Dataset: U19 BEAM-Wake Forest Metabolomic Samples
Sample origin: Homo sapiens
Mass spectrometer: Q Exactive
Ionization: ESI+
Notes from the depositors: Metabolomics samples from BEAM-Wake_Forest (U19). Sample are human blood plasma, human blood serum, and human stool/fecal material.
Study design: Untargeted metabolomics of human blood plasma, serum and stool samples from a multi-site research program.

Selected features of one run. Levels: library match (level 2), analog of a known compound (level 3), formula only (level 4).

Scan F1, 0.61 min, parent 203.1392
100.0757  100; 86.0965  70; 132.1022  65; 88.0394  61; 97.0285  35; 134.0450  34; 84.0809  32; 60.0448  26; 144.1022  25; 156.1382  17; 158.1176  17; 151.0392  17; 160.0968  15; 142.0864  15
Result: Ion C9H19N2O3+, likely [M+H]+ of C9H18N2O3; structure open. Class: Carboxylic acids and derivatives. (p = 0.90).
Peak assignments: m/z 160.0968 C7H14NO3+ | m/z 158.1176 C8H16NO2+ | m/z 144.1022 C7H14NO2+ | m/z 142.0864 C7H12NO2+ | m/z 132.1022 C6H14NO2+ | m/z 100.0757 C5H10NO+ | m/z 97.0285 C5H5O2+ | m/z 88.0394 C3H6NO2+ | m/z 86.0965 C5H12N+ | m/z 84.0809 C5H10N+ | m/z 60.0448 C2H6NO+
Ranked candidates for C9H18N2O3 [M+H]+: Ala-Leu, CC(C)CC(NC(=O)C(C)N)C(=O)O: 0.11 | Ala-Ile, CCC(C)C(NC(=O)C(C)N)C(=O)O: 0.08 | other: 0.81

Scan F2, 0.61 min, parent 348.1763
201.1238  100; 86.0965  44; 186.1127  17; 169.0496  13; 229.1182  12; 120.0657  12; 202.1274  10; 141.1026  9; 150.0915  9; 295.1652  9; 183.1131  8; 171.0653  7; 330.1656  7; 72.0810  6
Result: Ion C14H26N3O7+, likely [M+H]+ of C14H25N3O7; structure open. Class: Polypeptides. (p = 0.99).
Peak assignments: m/z 330.1656 C14H24N3O6+ | m/z 229.1182 C10H17N2O4+ | m/z 201.1238 C9H17N2O3+ | m/z 186.1127 C9H16NO3+ | m/z 183.1131 C9H15N2O2+ | m/z 171.0653 C8H11O4+ | m/z 169.0496 C8H9O4+ | m/z 150.0915 C9H12NO+ | m/z 141.1026 C7H13N2O+ | m/z 120.0657 C4H10NO3+ | m/z 86.0965 C5H12N+ | m/z 72.0810 C4H10N+

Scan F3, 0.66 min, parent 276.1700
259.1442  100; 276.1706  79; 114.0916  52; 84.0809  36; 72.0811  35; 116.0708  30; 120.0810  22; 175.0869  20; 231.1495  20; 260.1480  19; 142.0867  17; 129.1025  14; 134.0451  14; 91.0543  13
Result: Ion formula C15H22N3O2+; adduct and structure open. (p = 0.98).
Peak assignments: m/z 276.1706 C15H22N3O2+ (precursor) | m/z 259.1442 C15H19N2O2+ | m/z 231.1495 C14H19N2O+ | m/z 175.0869 C10H11N2O+ | m/z 142.0867 C7H12NO2+ | m/z 129.1025 C6H13N2O+ | m/z 120.0810 C8H10N+ | m/z 116.0708 C5H10NO2+ | m/z 114.0916 C6H12NO+ | m/z 91.0543 C7H7+ | m/z 84.0809 C5H10N+ | m/z 72.0811 C4H10N+

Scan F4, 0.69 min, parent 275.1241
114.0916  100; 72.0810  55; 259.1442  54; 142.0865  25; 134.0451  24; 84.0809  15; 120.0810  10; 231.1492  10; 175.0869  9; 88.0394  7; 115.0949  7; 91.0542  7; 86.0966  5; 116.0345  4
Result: Ion C11H19N2O6+, likely [M+H]+ of C11H18N2O6; structure open. Class: Carboxylic acids and derivatives. (p = 0.95).
Peak assignments: m/z 175.0869 C10H11N2O+ | m/z 142.0865 C7H12NO2+ | m/z 134.0451 C4H8NO4+ | m/z 120.0810 C8H10N+ | m/z 116.0345 C4H6NO3+ | m/z 114.0916 C6H12NO+ | m/z 91.0542 C7H7+ | m/z 88.0394 C3H6NO2+ | m/z 86.0966 C5H12N+ | m/z 84.0809 C5H10N+ | m/z 72.0810 C4H10N+

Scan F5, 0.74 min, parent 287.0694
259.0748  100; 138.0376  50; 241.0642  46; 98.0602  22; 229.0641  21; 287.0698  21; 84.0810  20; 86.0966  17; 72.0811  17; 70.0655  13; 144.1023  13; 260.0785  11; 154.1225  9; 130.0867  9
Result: Ion C11H15N2O5S+, likely [M+H]+ of C11H14N2O5S; structure open. (p = 0.73).
Peak assignments: m/z 287.0698 C11H15N2O5S+ (precursor) | m/z 259.0748 C10H15N2O4S+ | m/z 241.0642 C10H13N2O3S+ | m/z 229.0641 C9H13N2O3S+ | m/z 138.0376 C7H8NS+ | m/z 130.0867 C6H12NO2+ | m/z 98.0602 C5H8NO+ | m/z 86.0966 C5H12N+ | m/z 84.0810 C5H10N+ | m/z 72.0811 C4H10N+ | m/z 70.0655 C4H8N+

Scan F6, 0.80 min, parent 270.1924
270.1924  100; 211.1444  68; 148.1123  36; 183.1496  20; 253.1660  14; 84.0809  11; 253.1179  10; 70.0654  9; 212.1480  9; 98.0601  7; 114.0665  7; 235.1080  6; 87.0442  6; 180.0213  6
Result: Ion C12H24N5O2+, likely [M+H]+ of C12H23N5O2; structure open. (p = 0.76).
Peak assignments: m/z 270.1924 C12H24N5O2+ (precursor) | m/z 253.1660 C12H21N4O2+ | m/z 211.1444 C11H19N2O2+ | m/z 183.1496 C10H19N2O+ | m/z 148.1123 C10H14N+ | m/z 114.0665 C4H8N3O+ | m/z 98.0601 C5H8NO+ | m/z 87.0442 C4H7O2+ | m/z 84.0809 C5H10N+ | m/z 70.0654 C4H8N+
Ranked candidates for C12H23N5O2 [M+H]+: cyclo(L-Leu-Arg), CC(C)CC1NC(=O)C(CCCNC(=N)N)NC1=O: 0.46 | CCC(C)C1NC(=O)C(CCCNC(=N)N)NC1=O (in silico): 0.05 | other: 0.49

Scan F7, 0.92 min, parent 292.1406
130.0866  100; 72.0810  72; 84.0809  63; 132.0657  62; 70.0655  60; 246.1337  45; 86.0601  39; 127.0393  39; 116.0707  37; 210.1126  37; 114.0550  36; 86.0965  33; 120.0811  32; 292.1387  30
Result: Best ion formula, uncertain: C13H18N5O3+. Another ion of the same compound would help confirm this. (p = 0.59).
Peak assignments: m/z 292.1387 C13H18N5O3+ (precursor) | m/z 210.1126 C11H16NO3+ | m/z 132.0657 C5H10NO3+ | m/z 130.0866 C6H12NO2+ | m/z 127.0393 C6H7O3+ | m/z 120.0811 C8H10N+ | m/z 116.0707 C5H10NO2+ | m/z 114.0550 C5H8NO2+ | m/z 86.0965 C5H12N+ | m/z 86.0601 C4H8NO+ | m/z 84.0809 C5H10N+ | m/z 72.0810 C4H10N+ | m/z 70.0655 C4H8N+

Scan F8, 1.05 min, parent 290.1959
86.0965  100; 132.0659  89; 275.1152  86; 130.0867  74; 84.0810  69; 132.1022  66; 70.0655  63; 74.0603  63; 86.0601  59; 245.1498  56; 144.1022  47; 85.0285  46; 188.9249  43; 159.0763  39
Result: Lipid: CAR 7:0;O (C14H27NO5, [M+H]+). The places of the oxygens and of any double bond are not determined.
Peak assignments: m/z 144.1022 C7H14NO2+ | m/z 132.1022 C6H14NO2+ | m/z 132.0659 C5H10NO3+ | m/z 130.0867 C6H12NO2+ | m/z 86.0965 C5H12N+ | m/z 86.0601 C4H8NO+ | m/z 85.0285 C4H5O2+ | m/z 84.0810 C5H10N+ | m/z 74.0603 C3H8NO+ | m/z 70.0655 C4H8N+

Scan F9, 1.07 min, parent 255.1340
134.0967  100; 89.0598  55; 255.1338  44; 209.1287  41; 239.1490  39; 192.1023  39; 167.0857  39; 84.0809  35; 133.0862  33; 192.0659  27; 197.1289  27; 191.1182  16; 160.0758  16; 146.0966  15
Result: Ion C12H19N2O4+, likely [M+H]+ of C12H18N2O4; structure open. (p = 0.80).
Peak assignments: m/z 255.1338 C12H19N2O4+ (precursor) | m/z 209.1287 C11H17N2O2+ | m/z 197.1289 C10H17N2O2+ | m/z 192.1023 C11H14NO2+ | m/z 192.0659 C10H10NO3+ | m/z 191.1182 C11H15N2O+ | m/z 160.0758 C10H10NO+ | m/z 146.0966 C10H12N+ | m/z 134.0967 C9H12N+ | m/z 133.0862 C6H13O3+ | m/z 89.0598 C4H9O2+ | m/z 84.0809 C5H10N+

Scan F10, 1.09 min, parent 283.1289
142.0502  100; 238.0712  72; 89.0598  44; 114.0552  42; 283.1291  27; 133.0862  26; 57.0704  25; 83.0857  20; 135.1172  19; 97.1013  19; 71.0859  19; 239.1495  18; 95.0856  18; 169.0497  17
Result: Ion C13H19N2O5+, likely [M+NH4]+ of C13H15NO5; structure open. Class: Carboxylic acids and derivatives. (p = 0.84).
Peak assignments: m/z 283.1291 C13H19N2O5+ (precursor) | m/z 238.0712 C11H12NO5+ | m/z 169.0497 C8H9O4+ | m/z 142.0502 C6H8NO3+ | m/z 135.1172 C10H15+ | m/z 133.0862 C6H13O3+ | m/z 114.0552 C5H8NO2+ | m/z 97.1013 C7H13+ | m/z 95.0856 C7H11+ | m/z 89.0598 C4H9O2+ | m/z 83.0857 C6H11+ | m/z 71.0859 C5H11+ | m/z 57.0704 C4H9+

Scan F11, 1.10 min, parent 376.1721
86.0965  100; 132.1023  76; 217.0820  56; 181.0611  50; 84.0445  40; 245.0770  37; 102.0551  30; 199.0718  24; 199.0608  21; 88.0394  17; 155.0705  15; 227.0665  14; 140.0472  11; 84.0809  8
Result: Ion C15H26N3O8+, likely [M+H]+ of C15H25N3O8; structure open. Class: Polypeptides. (p = 0.99).
Peak assignments: m/z 245.0770 C9H13N2O6+ | m/z 227.0665 C9H11N2O5+ | m/z 217.0820 C8H13N2O5+ | m/z 199.0718 C8H11N2O4+ | m/z 199.0608 C9H11O5+ | m/z 181.0611 C8H9N2O3+ | m/z 155.0705 C8H11O3+ | m/z 140.0472 C7H8O3+• | m/z 132.1023 C6H14NO2+ | m/z 102.0551 C4H8NO2+ | m/z 88.0394 C3H6NO2+ | m/z 86.0965 C5H12N+ | m/z 84.0809 C5H10N+ | m/z 84.0445 C4H6NO+

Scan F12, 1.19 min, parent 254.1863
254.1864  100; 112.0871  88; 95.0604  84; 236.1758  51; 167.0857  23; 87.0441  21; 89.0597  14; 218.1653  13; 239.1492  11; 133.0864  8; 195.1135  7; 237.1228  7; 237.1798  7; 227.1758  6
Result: Ion C13H24N3O2+, likely [M+H]+ of C13H23N3O2; structure open. Class: Fatty Acyls. (p = 0.95).
Peak assignments: m/z 254.1864 C13H24N3O2+ (precursor) | m/z 236.1758 C13H22N3O+ | m/z 227.1758 C12H23N2O2+ | m/z 218.1653 C13H20N3+ | m/z 195.1135 C10H15N2O2+ | m/z 112.0871 C5H10N3+ | m/z 95.0604 C5H7N2+ | m/z 87.0441 C4H7O2+

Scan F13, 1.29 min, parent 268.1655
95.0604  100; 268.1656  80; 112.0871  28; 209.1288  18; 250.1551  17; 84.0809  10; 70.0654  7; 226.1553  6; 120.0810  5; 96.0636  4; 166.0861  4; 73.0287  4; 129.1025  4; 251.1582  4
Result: Ion C13H22N3O3+, likely [M+H]+ of C13H21N3O3; structure open. Class: Fatty Acyls. (p = 0.93).
Peak assignments: m/z 268.1656 C13H22N3O3+ (precursor) | m/z 250.1551 C13H20N3O2+ | m/z 226.1553 C11H20N3O2+ | m/z 209.1288 C11H17N2O2+ | m/z 166.0861 C9H12NO2+ | m/z 120.0810 C8H10N+ | m/z 112.0871 C5H10N3+ | m/z 95.0604 C5H7N2+ | m/z 84.0809 C5H10N+ | m/z 70.0654 C4H8N+
Ranked candidates for C13H21N3O3 [M+H]+: O=C(O)CCCCCCC(=O)NCCc1cnc[nH]1 (in silico): 0.18 | other: 0.82

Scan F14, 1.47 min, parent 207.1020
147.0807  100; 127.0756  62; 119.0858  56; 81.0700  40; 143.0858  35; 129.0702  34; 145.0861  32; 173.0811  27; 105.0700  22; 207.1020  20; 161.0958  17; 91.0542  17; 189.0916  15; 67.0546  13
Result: Ion formula C12H15O3+; adduct and structure open. (p = 0.99).
Peak assignments: m/z 207.1020 C12H15O3+ (precursor) | m/z 189.0916 C12H13O2+ | m/z 161.0958 C11H13O+ | m/z 147.0807 C10H11O+ | m/z 143.0858 C11H11+ | m/z 129.0702 C10H9+ | m/z 127.0756 C7H11O2+ | m/z 119.0858 C9H11+ | m/z 105.0700 C8H9+ | m/z 91.0542 C7H7+ | m/z 81.0700 C6H9+ | m/z 67.0546 C5H7+

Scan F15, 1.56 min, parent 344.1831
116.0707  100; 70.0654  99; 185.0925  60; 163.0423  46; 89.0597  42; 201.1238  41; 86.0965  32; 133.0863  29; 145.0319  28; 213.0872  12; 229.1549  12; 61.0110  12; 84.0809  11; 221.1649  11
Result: Ion C15H26N3O6+, likely [M+H]+ of C15H25N3O6; structure open. Class: Carboxylic acids and derivatives. (p = 0.97).
Peak assignments: m/z 229.1549 C11H21N2O3+ | m/z 221.1649 C13H21N2O+ | m/z 213.0872 C9H13N2O4+ | m/z 201.1238 C9H17N2O3+ | m/z 185.0925 C8H13N2O3+ | m/z 133.0863 C6H13O3+ | m/z 116.0707 C5H10NO2+ | m/z 89.0597 C4H9O2+ | m/z 86.0965 C5H12N+ | m/z 84.0809 C5H10N+ | m/z 70.0654 C4H8N+
Ranked candidates for C15H25N3O6 [M+H]+: Asp-Ile-Pro, CCC(C)C(NC(=O)C(N)CC(=O)O)C(=O)N1CCCC1C(=O)O: 0.06 | Asp-Leu-Pro, CC(C)CC(NC(=O)C(N)CC(=O)O)C(=O)N1CCCC1C(=O)O: 0.05 | other: 0.89

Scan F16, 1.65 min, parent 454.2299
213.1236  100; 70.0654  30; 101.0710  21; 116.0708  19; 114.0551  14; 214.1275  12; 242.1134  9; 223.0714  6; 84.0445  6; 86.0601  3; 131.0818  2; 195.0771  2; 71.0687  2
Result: Ion formula C20H32N5O7+; adduct and structure open. Class: Polypeptides. (p = 0.98).
Peak assignments: m/z 242.1134 C10H16N3O4+ | m/z 223.0714 C10H11N2O4+ | m/z 213.1236 C10H17N2O3+ | m/z 116.0708 C5H10NO2+ | m/z 114.0551 C5H8NO2+ | m/z 101.0710 C4H9N2O+ | m/z 84.0445 C4H6NO+ | m/z 70.0654 C4H8N+

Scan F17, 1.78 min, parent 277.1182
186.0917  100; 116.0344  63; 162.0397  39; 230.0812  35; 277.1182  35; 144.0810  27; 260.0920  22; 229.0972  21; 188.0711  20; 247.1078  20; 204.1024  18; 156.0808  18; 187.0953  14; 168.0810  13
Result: Ion formula C14H17N2O4+; adduct and structure open. (p = 0.99).
Peak assignments: m/z 277.1182 C14H17N2O4+ (precursor) | m/z 260.0920 C14H14NO4+ | m/z 247.1078 C13H15N2O3+ | m/z 230.0812 C13H12NO3+ | m/z 229.0972 C13H13N2O2+ | m/z 204.1024 C12H14NO2+ | m/z 188.0711 C11H10NO2+ | m/z 186.0917 C12H12NO+ | m/z 168.0810 C12H10N+ | m/z 156.0808 C11H10N+ | m/z 144.0810 C10H10N+ | m/z 116.0344 C4H6NO3+

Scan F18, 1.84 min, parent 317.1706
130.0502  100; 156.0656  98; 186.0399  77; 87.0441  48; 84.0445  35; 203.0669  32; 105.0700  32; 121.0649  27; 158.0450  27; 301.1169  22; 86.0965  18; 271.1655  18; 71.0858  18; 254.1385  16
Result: Ion C14H25N2O6+, likely [M+H]+ of C14H24N2O6; structure open. Class: Carboxylic acids and derivatives. (p = 0.90).
Peak assignments: m/z 271.1655 C13H23N2O4+ | m/z 254.1385 C13H20NO4+ | m/z 203.0669 C7H11N2O5+ | m/z 186.0399 C7H8NO5+ | m/z 158.0450 C6H8NO4+ | m/z 156.0656 C7H10NO3+ | m/z 130.0502 C5H8NO3+ | m/z 121.0649 C8H9O+ | m/z 105.0700 C8H9+ | m/z 87.0441 C4H7O2+ | m/z 86.0965 C5H12N+ | m/z 84.0445 C4H6NO+ | m/z 71.0858 C5H11+

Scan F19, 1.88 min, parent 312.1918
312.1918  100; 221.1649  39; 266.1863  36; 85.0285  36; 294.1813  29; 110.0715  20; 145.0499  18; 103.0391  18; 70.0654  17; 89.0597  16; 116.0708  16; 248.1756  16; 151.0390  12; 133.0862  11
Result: C15H26N3O4+ fits the precursor and fragments; [M+H]+ of C15H25N3O4. Structure not assigned.
Peak assignments: m/z 312.1918 C15H26N3O4+ (precursor) | m/z 294.1813 C15H24N3O3+ | m/z 266.1863 C14H24N3O2+ | m/z 248.1756 C14H22N3O+ | m/z 221.1649 C13H21N2O+ | m/z 151.0390 C8H7O3+ | m/z 145.0499 C6H9O4+ | m/z 116.0708 C5H10NO2+ | m/z 110.0715 C5H8N3+ | m/z 103.0391 C4H7O3+ | m/z 85.0285 C4H5O2+ | m/z 70.0654 C4H8N+

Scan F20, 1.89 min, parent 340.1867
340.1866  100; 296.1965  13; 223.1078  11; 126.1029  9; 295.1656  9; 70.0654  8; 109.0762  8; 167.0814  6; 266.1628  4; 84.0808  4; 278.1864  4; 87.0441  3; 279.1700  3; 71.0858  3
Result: Best ion formula, uncertain: C16H26N3O5+. (p = 0.87).
Peak assignments: m/z 340.1866 C16H26N3O5+ (precursor) | m/z 296.1965 C15H26N3O3+ | m/z 295.1656 C15H23N2O4+ | m/z 279.1700 C15H23N2O3+ | m/z 278.1864 C15H24N3O2+ | m/z 266.1628 C14H22N2O3+• | m/z 223.1078 C11H15N2O3+ | m/z 167.0814 C8H11N2O2+ | m/z 126.1029 C6H12N3+ | m/z 109.0762 C6H9N2+ | m/z 87.0441 C4H7O2+ | m/z 84.0808 C5H10N+ | m/z 71.0858 C5H11+ | m/z 70.0654 C4H8N+

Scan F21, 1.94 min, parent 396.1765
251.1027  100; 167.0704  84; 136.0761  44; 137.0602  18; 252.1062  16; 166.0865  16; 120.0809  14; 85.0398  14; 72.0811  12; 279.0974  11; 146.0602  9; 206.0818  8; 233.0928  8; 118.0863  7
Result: Ion C18H26N3O7+, likely [M+H]+ of C18H25N3O7; structure open. (p = 1.00).
Peak assignments: m/z 279.0974 C13H15N2O5+ | m/z 251.1027 C12H15N2O4+ | m/z 233.0928 C12H13N2O3+ | m/z 206.0818 C11H12NO3+ | m/z 167.0704 C9H11O3+ | m/z 166.0865 C9H12NO2+ | m/z 146.0602 C9H8NO+ | m/z 137.0602 C8H9O2+ | m/z 136.0761 C8H10NO+ | m/z 120.0809 C8H10N+ | m/z 118.0863 C5H12NO2+ | m/z 85.0398 C3H5N2O+ | m/z 72.0811 C4H10N+
Ranked candidates for C18H25N3O7 [M+H]+: Asp-Tyr-Val, CC(C)C(NC(=O)C(Cc1ccc(O)cc1)NC(=O)C(N)CC(=O)O)C(=O)O: 0.49 | other: 0.51

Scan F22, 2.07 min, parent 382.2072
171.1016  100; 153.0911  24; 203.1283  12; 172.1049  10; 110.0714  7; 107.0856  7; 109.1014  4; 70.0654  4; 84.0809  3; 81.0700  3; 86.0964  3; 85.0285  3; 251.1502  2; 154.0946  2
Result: Ion C16H32NO9+, likely [M+NH4]+ of C16H28O9; structure open. (p = 0.97).
Peak assignments: m/z 203.1283 C10H19O4+ | m/z 171.1016 C9H15O3+ | m/z 153.0911 C9H13O2+ | m/z 107.0856 C8H11+

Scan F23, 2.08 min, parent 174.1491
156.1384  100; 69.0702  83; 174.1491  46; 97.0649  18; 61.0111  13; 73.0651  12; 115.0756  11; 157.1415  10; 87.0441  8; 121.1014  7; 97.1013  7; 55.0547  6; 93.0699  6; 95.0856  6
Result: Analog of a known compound (CCCC(C)CC(CN)CC(=O)O); mass difference -14.0157, -CH2. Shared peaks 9, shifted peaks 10. So [M+H]+ of C9H19NO2. The scaffold is a hypothesis.
Peak assignments: m/z 174.1491 C9H20NO2+ (precursor) | m/z 156.1384 C9H18NO+ | m/z 121.1014 C9H13+ | m/z 115.0756 C6H11O2+ | m/z 97.1013 C7H13+ | m/z 97.0649 C6H9O+ | m/z 95.0856 C7H11+ | m/z 93.0699 C7H9+ | m/z 87.0441 C4H7O2+ | m/z 73.0651 C4H9O+ | m/z 69.0702 C5H9+ | m/z 55.0547 C4H7+

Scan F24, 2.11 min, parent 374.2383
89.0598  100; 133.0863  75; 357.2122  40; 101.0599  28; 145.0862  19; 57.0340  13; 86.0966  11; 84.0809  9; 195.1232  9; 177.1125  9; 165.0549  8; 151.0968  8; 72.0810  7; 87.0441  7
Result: Ion C15H36NO9+, likely [M+NH4]+ of C15H32O9; structure open. (p = 0.97).
Peak assignments: m/z 357.2122 C15H33O9+ | m/z 195.1232 C8H19O5+ | m/z 177.1125 C8H17O4+ | m/z 165.0549 C9H9O3+ | m/z 151.0968 C6H15O4+ | m/z 145.0862 C7H13O3+ | m/z 133.0863 C6H13O3+ | m/z 101.0599 C5H9O2+ | m/z 89.0598 C4H9O2+ | m/z 87.0441 C4H7O2+ | m/z 57.0340 C3H5O+
Ranked candidates for C15H32O9 [M+NH4]+: OCCOCCOCCOCCOCCOCCOCC(O)CO: 0.30 | other: 0.70

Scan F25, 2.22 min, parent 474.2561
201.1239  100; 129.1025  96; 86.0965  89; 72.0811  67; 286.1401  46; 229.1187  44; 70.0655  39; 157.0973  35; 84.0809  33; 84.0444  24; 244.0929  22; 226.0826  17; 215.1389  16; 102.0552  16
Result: Ion C20H36N5O8+, likely [M+H]+ of C20H35N5O8; structure open. Class: Polypeptides. (p = 0.96).
Peak assignments: m/z 286.1401 C12H20N3O5+ | m/z 244.0929 C9H14N3O5+ | m/z 229.1187 C10H17N2O4+ | m/z 226.0826 C9H12N3O4+ | m/z 215.1389 C10H19N2O3+ | m/z 201.1239 C9H17N2O3+ | m/z 157.0973 C7H13N2O2+ | m/z 129.1025 C6H13N2O+ | m/z 102.0552 C4H8NO2+ | m/z 86.0965 C5H12N+ | m/z 84.0809 C5H10N+ | m/z 84.0444 C4H6NO+ | m/z 72.0811 C4H10N+ | m/z 70.0655 C4H8N+

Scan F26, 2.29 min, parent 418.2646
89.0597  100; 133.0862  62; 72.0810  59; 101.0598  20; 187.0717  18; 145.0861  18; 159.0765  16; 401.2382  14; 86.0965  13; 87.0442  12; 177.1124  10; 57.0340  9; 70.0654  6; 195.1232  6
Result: Ion formula C17H40NO10+; adduct and structure open. (p = 0.99).
Peak assignments: m/z 401.2382 C17H37O10+ | m/z 195.1232 C8H19O5+ | m/z 177.1124 C8H17O4+ | m/z 145.0861 C7H13O3+ | m/z 133.0862 C6H13O3+ | m/z 101.0598 C5H9O2+ | m/z 89.0597 C4H9O2+ | m/z 87.0442 C4H7O2+ | m/z 57.0340 C3H5O+

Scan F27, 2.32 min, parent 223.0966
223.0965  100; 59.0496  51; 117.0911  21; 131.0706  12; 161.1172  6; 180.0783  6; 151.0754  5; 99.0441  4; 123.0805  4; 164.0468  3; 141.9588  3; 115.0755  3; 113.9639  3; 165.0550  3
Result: Ion formula C12H15O4+; adduct and structure open. (p = 1.00).
Peak assignments: m/z 223.0965 C12H15O4+ (precursor) | m/z 180.0783 C10H12O3+• | m/z 165.0550 C9H9O3+ | m/z 151.0754 C9H11O2+ | m/z 131.0706 C6H11O3+ | m/z 123.0805 C8H11O+ | m/z 115.0755 C6H11O2+ | m/z 99.0441 C5H7O2+ | m/z 59.0496 C3H7O+

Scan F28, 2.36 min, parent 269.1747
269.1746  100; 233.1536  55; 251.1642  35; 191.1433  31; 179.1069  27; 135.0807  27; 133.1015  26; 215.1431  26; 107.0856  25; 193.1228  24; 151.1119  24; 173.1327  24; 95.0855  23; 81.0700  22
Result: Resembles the [M+H-H2O]+ spectrum of Dihydroartemisinin (CC1CCC2C(C)C(O)OC3OC4(C)CCC1C32OO4, m/z 267.1591); the precursor differs by +H2. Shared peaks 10, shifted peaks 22. That gives C15H25O4+. Treat the relationship as a lead only.
Peak assignments: m/z 269.1746 C15H25O4+ (precursor) | m/z 251.1642 C15H23O3+ | m/z 233.1536 C15H21O2+ | m/z 215.1431 C15H19O+ | m/z 193.1228 C12H17O2+ | m/z 191.1433 C13H19O+ | m/z 173.1327 C13H17+ | m/z 151.1119 C10H15O+ | m/z 135.0807 C9H11O+ | m/z 133.1015 C10H13+ | m/z 107.0856 C8H11+ | m/z 95.0855 C7H11+ | m/z 81.0700 C6H9+

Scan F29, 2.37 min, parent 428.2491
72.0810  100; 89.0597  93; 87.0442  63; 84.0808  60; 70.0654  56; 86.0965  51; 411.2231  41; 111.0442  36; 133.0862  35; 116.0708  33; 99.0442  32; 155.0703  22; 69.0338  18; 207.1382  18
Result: Ion formula C18H38NO10+; adduct and structure open. (p = 0.94).
Peak assignments: m/z 411.2231 C18H35O10+ | m/z 207.1382 C13H19O2+ | m/z 155.0703 C8H11O3+ | m/z 133.0862 C6H13O3+ | m/z 111.0442 C6H7O2+ | m/z 99.0442 C5H7O2+ | m/z 89.0597 C4H9O2+ | m/z 87.0442 C4H7O2+ | m/z 69.0338 C4H5O+

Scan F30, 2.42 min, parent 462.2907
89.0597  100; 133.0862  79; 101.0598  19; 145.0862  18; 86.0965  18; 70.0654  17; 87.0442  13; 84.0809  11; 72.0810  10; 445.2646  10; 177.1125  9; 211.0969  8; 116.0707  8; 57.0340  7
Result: Ion C19H44NO11+, likely [M+NH4]+ of C19H40O11; structure open. Class: Glycerolipids. (p = 0.93).
Peak assignments: m/z 445.2646 C19H41O11+ | m/z 211.0969 C11H15O4+ | m/z 177.1125 C8H17O4+ | m/z 145.0862 C7H13O3+ | m/z 133.0862 C6H13O3+ | m/z 101.0598 C5H9O2+ | m/z 89.0597 C4H9O2+ | m/z 87.0442 C4H7O2+ | m/z 57.0340 C3H5O+
Ranked candidates for C19H40O11 [M+NH4]+: OCCOCCOCCOCCOCC(O)COCCOCCOCCOCCO (in silico): 0.06 | OCCOCCOCCOCCOCCOCC(O)COCCOCCOCCO (in silico): 0.05 | other: 0.89

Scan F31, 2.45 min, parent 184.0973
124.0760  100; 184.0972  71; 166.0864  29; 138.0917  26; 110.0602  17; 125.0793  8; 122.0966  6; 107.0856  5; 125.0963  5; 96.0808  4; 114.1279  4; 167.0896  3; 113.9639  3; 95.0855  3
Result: Ion C9H14NO3+, likely [M+H]+ of C9H13NO3; structure open. (p = 0.90).
Peak assignments: m/z 184.0972 C9H14NO3+ (precursor) | m/z 166.0864 C9H12NO2+ | m/z 138.0917 C8H12NO+ | m/z 125.0963 C8H13O+ | m/z 124.0760 C7H10NO+ | m/z 122.0966 C8H12N+ | m/z 110.0602 C6H8NO+ | m/z 107.0856 C8H11+ | m/z 96.0808 C6H10N+
Ranked candidates for C9H13NO3 [M+H]+: CC1(C)OC(=O)C2C(=O)NCCC21: 0.07 | O=C(O)CC12CCCN1C(=O)CC2 (in silico): 0.04 | other: 0.89

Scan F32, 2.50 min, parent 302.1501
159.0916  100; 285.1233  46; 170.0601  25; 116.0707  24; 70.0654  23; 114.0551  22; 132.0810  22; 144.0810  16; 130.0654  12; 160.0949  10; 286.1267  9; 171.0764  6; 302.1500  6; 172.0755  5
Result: C16H19N3O3, [M+H]+: trp-pro or an isomer (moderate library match). NC(Cc1c[nH]c2ccccc12)C(=O)N1CCCC1C(=O)O. Compound class: Organic acids and derivatives > Carboxylic acids and derivatives.
Peak assignments: m/z 302.1500 C16H20N3O3+ (precursor) | m/z 285.1233 C16H17N2O3+ | m/z 170.0601 C11H8NO+ | m/z 159.0916 C10H11N2+ | m/z 144.0810 C10H10N+ | m/z 132.0810 C9H10N+

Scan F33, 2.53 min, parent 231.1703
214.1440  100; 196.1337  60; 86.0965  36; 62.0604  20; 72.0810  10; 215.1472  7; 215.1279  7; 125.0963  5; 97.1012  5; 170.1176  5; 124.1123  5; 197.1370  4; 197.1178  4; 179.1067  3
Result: Ion C11H23N2O3+, likely [M+H]+ of C11H22N2O3; structure open. (p = 0.71).
Peak assignments: m/z 214.1440 C11H20NO3+ | m/z 196.1337 C11H18NO2+ | m/z 170.1176 C9H16NO2+ | m/z 125.0963 C8H13O+ | m/z 124.1123 C8H14N+ | m/z 97.1012 C7H13+ | m/z 86.0965 C5H12N+ | m/z 72.0810 C4H10N+ | m/z 62.0604 C2H8NO+
Ranked candidates for C11H22N2O3 [M+H]+: N'-(2-hydroxyethyl)nonanediamide, NC(=O)CCCCCCCC(=O)NCCO: 0.44 | other: 0.56
